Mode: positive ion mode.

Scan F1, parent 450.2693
97.1015 = 26% <C7H13+>; 125.0961 = 46% <C8H13O+>; 171.1013 = 18% <C9H15O3+>
189.1119 = 54% <C9H17O4+>; 227.1275 = 79% <C12H19O4+>; 228.1309 = 12%
245.1380 = 100% <C12H21O5+>; 246.1414 = 16%; 397.2217 = 16% <C21H33O7+ (loss of 2 H2O + NH3)>
415.2320 = 34% <C21H35O8+ (loss of H2O + NH3)>
Call: Ion formula probably C21H40NO9+. RT = 240 s

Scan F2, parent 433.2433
97.1015 = 55% <C7H13+>; 125.0961 = 84% <C8H13O+>; 171.1013 = 20% <C9H15O3+>
189.1119 = 87% <C9H17O4+>; 227.1275 = 99% <C12H19O4+>; 228.1309 = 15%
245.1380 = 100% <C12H21O5+>; 246.1414 = 16%; 397.2216 = 16% <C21H33O7+ (loss of 2 H2O)>
415.2321 = 32% <C21H35O8+ (loss of H2O)>
Call: Ion formula probably C21H37O9+. RT = 240 s

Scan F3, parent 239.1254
81.0705 = 6% <C6H9+>; 95.0496 = 6% <C6H7O+>; 95.0859 = 8% <C7H11+>
99.0808 = 6% <C6H11O+>; 105.0338 = 36% <C7H5O+>; 107.0859 = 6% <C8H11+>
123.0806 = 6%; 153.0909 = 6% <C9H13O2+ (loss of C2H7NaO2)>; 163.0752 = 35%
239.1253 = 100% <C11H20NaO4+ (precursor)>
Call: Likely formula C11H20O4 ([M+Na]+, ion C11H20NaO4+). Another ion of the same compound would help confirm this. Estimated probability 0.93. RT = 241 s

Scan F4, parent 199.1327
79.0548 = 20% <C6H7+>; 81.0704 = 11% <C6H9+>; 83.0860 = 35% <C6H11+>
93.0703 = 13% <C7H9+>; 97.1015 = 100% <C7H13+>; 98.1048 = 9%
107.0857 = 41% <C8H11+ (loss of C3H8O3)>; 125.0961 = 69% <C8H13O+ (loss of C3H6O2)>; 126.0994 = 8%
135.0803 = 15% <C9H11O+ (loss of C2H8O2)>
Call: Ion formula C11H19O3+; adduct and structure open. Estimated probability 1.00. RT = 242 s

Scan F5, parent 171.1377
79.0548 = 7% <C6H7+ (loss of C4H12O2)>; 81.0704 = 10% <C6H9+ (loss of C4H10O2)>; 83.0861 = 43% <C6H11+ (loss of C4H8O2)>
89.0714 = 5%; 97.1016 = 100% <C7H13+ (loss of C3H6O2)>; 98.1048 = 9%
107.0858 = 16% <C8H11+ (loss of C2H8O2)>; 125.0962 = 55% <C8H13O+ (loss of C2H6O)>; 126.0994 = 6%
171.1374 = 5% <C10H19O2+ (precursor)>
Call: Ion formula C10H19O2+; adduct and structure open. Likely class: Fatty Acyls. May be an in-source fragment. Estimated probability 1.00. RT = 243 s

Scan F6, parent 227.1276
81.0704 = 12% <C6H9+>; 83.0861 = 12% <C6H11+>; 95.0859 = 14% <C7H11+>
97.1016 = 33% <C7H13+>; 107.0858 = 14% <C8H11+>; 109.1014 = 49% <C8H13+>
125.0962 = 42% <C8H13O+>; 173.1175 = 13% <C9H17O3+ (loss of C3H2O)>; 189.1120 = 24% <C9H17O4+ (loss of C3H2)>
227.1275 = 100% <C12H19O4+ (precursor)>
Call: Ion formula C12H19O4+; adduct and structure open. May be an in-source fragment. Estimated probability 0.99. RT = 244 s

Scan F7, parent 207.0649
91.0547 = 12% <C7H7+>; 119.0493 = 19% <C8H7O+ (loss of C3H4O3)>; 121.0649 = 18% <C8H9O+ (loss of C3H2O3)>
147.0440 = 22% <C9H7O2+ (loss of C2H4O2)>; 149.0597 = 25% <C9H9O2+ (loss of C2H2O2)>; 151.0753 = 16% <C9H11O2+ (loss of C2O2)>
164.0466 = 23% <C9H8O3+•>; 177.0545 = 13% <C10H9O3+ (loss of CH2O)>; 179.0702 = 29% <C10H11O3+ (loss of CO)>
207.0651 = 100% <C11H11O4+ (precursor)>
Call: Ion formula C11H11O4+; adduct and structure open. Estimated probability 1.00. RT = 247 s

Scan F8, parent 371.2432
79.0548 = 22% <C6H7+>; 81.0705 = 22% <C6H9+>; 97.1016 = 45% <C7H13+>
107.0858 = 26% <C8H11+>; 109.1015 = 100% <C8H13+>; 125.0962 = 49% <C8H13O+>
173.1172 = 34% <C9H17O3+>; 199.1327 = 22% <C11H19O3+>; 229.1431 = 27% <C12H21O4+>
371.2423 = 65% <C20H35O6+ (precursor)>
Call: The ion is best explained as C20H35O6+. RT = 249 s

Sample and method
Sample origin: Homo sapiens
MS platform: Q Exactive
Sample: material: skin swab
Project: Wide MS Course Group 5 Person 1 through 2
